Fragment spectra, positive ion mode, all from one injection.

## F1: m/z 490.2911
ABUNDANT (over 50%):
156.0768 [C6H10N3O2+] / 472.2805 [C26H38N3O5+] / 490.2920 [precursor]
LESS ABUNDANT (10 to 50%):
110.0712 [C5H8N3+] / 426.2740 [C25H36N3O3+]
LOW ABUNDANCE (up to 10%):
81.0700 [C6H9+] / 93.0702 / 105.0700 [C8H9+] / 119.0868 / 131.0848 / 136.0874 [C7H10N3+] / 145.1038 / 161.0981 / 182.0925 [C8H12N3O2+] / 275.1952 / 299.1996 / 469.3216
Interpretation: Composition C26H40N3O6+; not identified further. Observed at 10.1 min. CE 32.

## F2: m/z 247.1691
ABUNDANT (over 50%):
247.1693 [precursor]
LESS ABUNDANT (10 to 50%):
79.0546 [C6H7+] / 81.0700 [C6H9+] / 91.0544 [C7H7+] / 93.0699 [C7H9+] / 95.0855 [C7H11+] / 105.0700 [C8H9+] / 107.0855 [C8H11+] / 117.0697 [C9H9+] / 119.0856 [C9H11+] / 121.1013 [C9H13+] / 131.0857 [C10H11+] / 133.1012 [C10H13+] / 135.1166 [C10H15+] / 145.1012 [C11H13+] / 147.1170 [C11H15+] / 159.1171 [C12H15+] / 229.1988
LOW ABUNDANCE (up to 10%):
67.0543 [C5H7+] / 173.1319 [C13H17+] / 187.1494 / 211.1494
Interpretation: Composition C16H23O2+; not identified further. Observed at 10.0 min. CE 32.

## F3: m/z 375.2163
ABUNDANT (over 50%):
375.2161 [precursor]
LESS ABUNDANT (10 to 50%):
85.0649 [C5H9O+] / 113.0601 [C6H9O2+] / 117.0702 [C9H9+] / 159.0813 [C11H11O+] / 211.1119 [C15H15O+] / 321.1876 / 339.1942 / 357.2064 [C22H29O4+]
LOW ABUNDANCE (up to 10%):
81.0703 [C6H9+] / 109.0650 [C7H9O+] / 135.0806 [C9H11O+] / 143.0866 [C11H11+] / 145.0661 / 147.0800 [C10H11O+] / 157.1005 [C12H13+] / 169.1010 [C13H13+] / 183.1180 / 185.0968 [C13H13O+] / 199.1131 / 217.1221 [C14H17O2+] / 229.1237
Interpretation: Composition C22H31O5+; not identified further. Observed at 10.1 min. CE 32.
Candidates for C22H30O5 [M+H]+, with the chance of each: Methylprednisolone, CC1=C2CC(=O)C=CC2(C)C2C(O)CC3(C)C(CCC3(O)C(=O)CO)C2C1 0.07; other 0.93

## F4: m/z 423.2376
ABUNDANT (over 50%):
341.2107 [C22H29O3+] / 359.2218 [C22H31O4+]
LESS ABUNDANT (10 to 50%):
299.2104 / 323.1983 / 377.2327 [C22H33O5+]
LOW ABUNDANCE (up to 10%):
81.0703 / 85.0644 [C5H9O+] / 93.0704 [C7H9+] / 145.1020 [C11H13+] / 159.0833 / 159.1171 [C12H15+] / 169.0998 / 201.1272 [C14H17O+] / 229.1231 / 243.1386 [C16H19O2+] / 281.1940 / 313.2152 / 359.3244 / 369.2079 / 387.2257 / 391.1827 / 405.2245
Interpretation: Composition C23H35O7+; not identified further. Observed at 10.1 min. CE 32.

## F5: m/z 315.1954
ABUNDANT (over 50%):
315.1948 [precursor]
LESS ABUNDANT (10 to 50%):
129.0705 [C10H9+] / 143.0869 / 169.1016 [C13H13+] / 199.1118 [C14H15O+] / 257.1524 / 279.1733 / 297.1859 [C20H25O2+] / 301.1378
LOW ABUNDANCE (up to 10%):
131.0856 [C10H11+] / 145.1010 [C11H13+] / 155.0844 / 157.1014 [C12H13+] / 159.0805 [C11H11O+] / 171.1169 [C13H15+] / 181.1013 [C14H13+] / 185.0986 / 187.1115 [C13H15O+] / 195.1162 [C15H15+] / 221.1316 / 227.1168 / 239.1441 [C17H19O+]
Interpretation: Composition C20H27O3+; not identified further. Observed at 10.1 min. CE 32.

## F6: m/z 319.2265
ABUNDANT (over 50%):
301.2163 [C20H29O2+] / 319.2272 [precursor]
LESS ABUNDANT (10 to 50%):
85.0648 [C5H9O+] / 93.0698 [C7H9+] / 95.0853 [C7H11+] / 105.0696 [C8H9+] / 119.0855 [C9H11+] / 131.0854 [C10H11+] / 133.1016 [C10H13+] / 143.0864 [C11H11+] / 145.1006 [C11H13+] / 159.1167 [C12H15+] / 171.1166 [C13H15+] / 173.1337 / 183.1174 / 185.1317 [C14H17+] / 187.1470 / 199.1474 [C15H19+] / 202.8732 / 261.1843 [C17H25O2+] / 283.2030
LOW ABUNDANCE (up to 10%):
81.0700 [C6H9+]
Interpretation: Composition C20H31O3+; not identified further. Observed at 10.1 min. CE 32.

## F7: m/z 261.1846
ABUNDANT (over 50%):
261.1848 [precursor]
LESS ABUNDANT (10 to 50%):
91.0543 [C7H7+] / 105.0700 [C8H9+] / 119.0856 [C9H11+] / 133.1013 [C10H13+] / 145.1013 [C11H13+] / 147.1169 [C11H15+]
LOW ABUNDANCE (up to 10%):
67.0543 [C5H7+] / 69.0700 [C5H9+] / 79.0544 [C6H7+] / 81.0699 [C6H9+] / 83.0855 [C6H11+] / 93.0700 [C7H9+] / 95.0856 [C7H11+] / 107.0856 [C8H11+] / 117.0698 [C9H9+] / 131.0857 [C10H11+] / 143.0858 [C11H11+] / 157.1011 [C12H13+] / 159.1170 [C12H15+] / 225.1642 [C17H21+] / 243.1744 [C17H23O+]
Interpretation: Composition C17H25O2+; not identified further. Observed at 10.0 min. CE 32.

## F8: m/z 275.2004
ABUNDANT (over 50%):
275.2015 [precursor]
LESS ABUNDANT (10 to 50%):
81.0701 [C6H9+] / 105.0699 [C8H9+] / 119.0856 [C9H11+] / 133.1015 [C10H13+] / 147.1165 [C11H15+] / 159.1167 [C12H15+]
LOW ABUNDANCE (up to 10%):
83.0852 [C6H11+] / 91.0543 [C7H7+] / 93.0698 [C7H9+] / 95.0856 [C7H11+] / 107.0856 [C8H11+] / 117.0697 [C9H9+] / 121.1014 [C9H13+] / 131.0857 [C10H11+] / 145.1012 [C11H13+] / 157.1016 [C12H13+] / 161.1324 [C12H17+] / 173.1327 [C13H17+] / 183.1172 / 239.1802 [C18H23+] / 257.1967
Interpretation: Composition C18H27O2+; not identified further. Likely class: Fatty Acyls. Observed at 10.0 min. CE 32.

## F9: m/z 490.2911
ABUNDANT (over 50%):
472.2811 [C26H38N3O5+] / 490.2916 [precursor]
LESS ABUNDANT (10 to 50%):
110.0714 [C5H8N3+] / 136.0870 [C7H10N3+] / 156.0770 [C6H10N3O2+] / 426.2752 [C25H36N3O3+]
LOW ABUNDANCE (up to 10%):
79.0542 [C6H7+] / 81.0700 [C6H9+] / 93.0699 [C7H9+] / 105.0701 [C8H9+] / 119.0854 / 131.0856 / 133.1004 / 147.1165 / 182.0927 [C8H12N3O2+] / 275.2012 [C18H27O2+] / 444.2859 [C25H38N3O4+]
Interpretation: Composition C26H40N3O6+; not identified further. Observed at 10.0 min. CE 32.

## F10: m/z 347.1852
ABUNDANT (over 50%):
311.1642 [C20H23O3+] / 329.1747 [C20H25O4+] / 347.1854 [precursor]
LESS ABUNDANT (10 to 50%):
143.0859 [C11H11+] / 173.0965 [C12H13O+] / 185.0965 [C13H13O+] / 187.1118 [C13H15O+] / 199.1126 [C14H15O+] / 215.1071 [C14H15O2+] / 227.1063 [C15H15O2+] / 233.1315 / 275.1434 [C20H19O+] / 283.1705 [C19H23O2+] / 293.1538 [C20H21O2+]
LOW ABUNDANCE (up to 10%):
129.0703 [C10H9+] / 155.0853 [C12H11+] / 171.0802 [C12H11O+] / 197.0960 [C14H13O+] / 209.0954 / 213.0909 [C14H13O2+] / 231.1023 [C14H15O3+] / 265.1613
Interpretation: Composition C20H27O5+; not identified further. Observed at 10.1 min. CE 32.

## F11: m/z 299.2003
ABUNDANT (over 50%):
299.1999 [precursor]
LESS ABUNDANT (10 to 50%):
171.1169 [C13H15+] / 281.1906 [C20H25O+]
LOW ABUNDANCE (up to 10%):
81.0701 [C6H9+] / 93.0701 [C7H9+] / 95.0859 [C7H11+] / 105.0696 [C8H9+] / 129.0704 [C10H9+] / 131.0854 [C10H11+] / 143.0857 [C11H11+] / 145.1015 [C11H13+] / 155.0856 [C12H11+] / 157.1014 [C12H13+] / 159.1165 [C12H15+] / 169.1011 [C13H13+] / 183.1172 [C14H15+] / 185.1324 [C14H17+] / 187.1112 [C13H15O+] / 197.1326 [C15H17+] / 201.1277 [C14H17O+] / 263.1818 / 271.2113
Interpretation: Composition C20H27O2+; not identified further. Observed at 10.1 min. CE 32.

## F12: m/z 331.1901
ABUNDANT (over 50%):
313.1794 [C20H25O3+] / 331.1909 [precursor]
LESS ABUNDANT (10 to 50%):
69.0700 [C5H9+] / 81.0699 [C6H9+] / 121.0647 [C8H9O+] / 131.0861 [C10H11+] / 143.0853 [C11H11+] / 145.0649 [C10H9O+] / 145.1013 [C11H13+] / 155.0863 [C12H11+] / 157.1019 [C12H13+] / 159.0807 [C11H11O+] / 159.1167 [C12H15+] / 173.0958 [C12H13O+] / 187.1112 [C13H15O+] / 199.1122 [C14H15O+] / 201.1276 [C14H17O+] / 217.1228 [C14H17O2+] / 219.1405 / 267.1757 / 285.1848 [C19H25O2+] / 295.1692 [C20H23O2+]
Interpretation: Composition C20H27O4+; not identified further. Observed at 10.1 min. CE 32.

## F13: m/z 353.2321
ABUNDANT (over 50%):
299.1997 [C20H27O2+] / 317.2115 [C20H29O3+]
LESS ABUNDANT (10 to 50%):
81.0696 [C6H9+] / 83.0861 [C6H11+] / 85.0647 [C5H9O+] / 93.0698 [C7H9+] / 95.0854 [C7H11+] / 105.0698 [C8H9+] / 107.0853 [C8H11+] / 121.1013 [C9H13+] / 131.0854 [C10H11+] / 133.1009 [C10H13+] / 145.1011 [C11H13+] / 157.1007 [C12H13+] / 159.1166 [C12H15+] / 171.1180 / 183.1169 [C14H15+] / 259.1686 [C17H23O2+] / 273.1813 / 281.1894 [C20H25O+] / 289.2141 / 335.2188
Interpretation: Composition C20H33O5+; not identified further. Observed at 10.0 min. CE 32.

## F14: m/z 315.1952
ABUNDANT (over 50%):
297.1848 [C20H25O2+] / 315.1929 [precursor]
LESS ABUNDANT (10 to 50%):
143.0855 [C11H11+] / 145.1011 [C11H13+] / 157.1014 [C12H13+] / 169.1017 [C13H13+] / 199.1120 [C14H15O+] / 257.1540 [C17H21O2+] / 279.1758
LOW ABUNDANCE (up to 10%):
81.0699 [C6H9+] / 105.0700 [C8H9+] / 129.0710 / 131.0859 [C10H11+] / 155.0851 [C12H11+] / 159.0799 [C11H11O+] / 171.1162 [C13H15+] / 181.1008 / 183.1172 [C14H15+] / 185.0951 / 195.1180 [C15H15+] / 239.1417 / 269.1949
Interpretation: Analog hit: Dydrogesterone | CC(=O)C1CCC2C3=CC=C4CC(=O)CCC4(C)C3CCC12C | [M+H]+ | delta +1.9793 | +O -CH2. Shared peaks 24, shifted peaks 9. That gives C20H26O3 ([M+H]+). The link is tentative. Observed at 10.0 min. CE 32.

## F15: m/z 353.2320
ABUNDANT (over 50%):
81.0699 [C6H9+] / 99.0805 [C6H11O+] / 273.1848 [C18H25O2+] / 299.1998 [C20H27O2+] / 317.2115 [C20H29O3+]
LESS ABUNDANT (10 to 50%):
93.0702 [C7H9+] / 95.0857 [C7H11+] / 105.0705 [C8H9+] / 119.0864 [C9H11+] / 121.1011 [C9H13+] / 129.0703 [C10H9+] / 131.0862 [C10H11+] / 143.0862 [C11H11+] / 145.1020 [C11H13+] / 157.1027 / 171.1170 [C13H15+] / 183.1171 [C14H15+] / 187.1121 [C13H15O+] / 255.1758 / 281.1909 [C20H25O+] / 335.2218 [C20H31O4+] / 339.1480
Interpretation: Composition C20H33O5+; not identified further. Observed at 10.1 min. CE 32.

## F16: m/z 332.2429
ABUNDANT (over 50%):
85.0285 [C4H5O2+] / 332.2453 [precursor]
LESS ABUNDANT (10 to 50%):
145.0490 [C6H9O4+]
LOW ABUNDANCE (up to 10%):
60.0810 [C3H10N+] / 69.0700 / 103.0391 / 135.1170 / 144.1035 / 153.1274 [C10H17O+] / 255.1595 [C14H23O4+] / 273.1703 [C14H25O5+] / 296.1734 / 314.1845
Interpretation: [M+H]+ of CAR 10:0;O, C17H33NO5 (rule-based lipid annotation). Only the carbons, unsaturation and extra oxygens of the chain are known. Observed at 10.1 min. CE 32.

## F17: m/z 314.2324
ABUNDANT (over 50%):
85.0285 [C4H5O2+] / 314.2361 [precursor]
LESS ABUNDANT (10 to 50%):
153.1280 [C10H17O+] / 255.1591 [C14H23O4+] / 300.0619
LOW ABUNDANCE (up to 10%):
60.0810 [C3H10N+] / 69.0698 [C5H9+] / 81.0702 [C6H9+] / 109.1020 [C8H13+] / 111.1170 [C8H15+] / 135.1181 / 144.1035 / 296.1723 / 297.1862
Interpretation: Fragments are those of a acylcarnitine. Mass fits CAR 10:1, C17H31NO4, as [M+H]+. Observed at 10.1 min. CE 32.

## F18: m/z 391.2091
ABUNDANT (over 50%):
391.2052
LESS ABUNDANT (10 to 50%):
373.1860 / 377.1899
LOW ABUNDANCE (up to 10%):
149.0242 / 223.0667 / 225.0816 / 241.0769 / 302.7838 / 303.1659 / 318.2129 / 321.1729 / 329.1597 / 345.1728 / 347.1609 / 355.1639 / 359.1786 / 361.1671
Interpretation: Not annotated. Observed at 10.0 min. CE 32.

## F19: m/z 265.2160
ABUNDANT (over 50%):
81.0700 [C6H9+] / 95.0856 [C7H11+] / 109.1014 [C8H13+] / 209.1313
LESS ABUNDANT (10 to 50%):
67.0542 [C5H7+] / 93.0700 [C7H9+] / 107.0858 [C8H11+] / 121.1014 [C9H13+] / 123.1171 [C9H15+] / 131.0851 [C10H11+] / 133.1003 / 135.1160 [C10H15+] / 145.1005 [C11H13+] / 155.0844 / 169.1008 / 181.0977 / 183.1167 / 187.1469 / 195.1161 / 197.1328 / 223.1484 / 247.1633
Interpretation: Composition C17H29O2+; not identified further. Observed at 10.0 min. CE 32.

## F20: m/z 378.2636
ABUNDANT (over 50%):
378.2640 [precursor]
LESS ABUNDANT (10 to 50%):
151.0992 [C9H13NO+•] / 278.1751 [C16H24NO3+]
LOW ABUNDANCE (up to 10%):
107.0728 [C7H9N+•] / 108.0810 [C7H10N+] / 120.0811 [C8H10N+] / 125.0838 / 132.0805 / 138.0911 [C8H12NO+] / 150.0912 [C9H12NO+] / 152.1074 [C9H14NO+] / 176.1078 [C11H14NO+] / 251.1901 / 252.1953 [C15H26NO2+] / 264.1591 / 360.2588
Interpretation: Composition C22H36NO4+; not identified further. Observed at 10.0 min. CE 32.

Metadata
Organism: Homo sapiens
Acquired on: Thermo Q Exactive HF-X Orbitrap
This injection: birth outcome: Live birth; clinical group: normal semen quality; material: seminal plasma; seminal quality: NSQ
Study: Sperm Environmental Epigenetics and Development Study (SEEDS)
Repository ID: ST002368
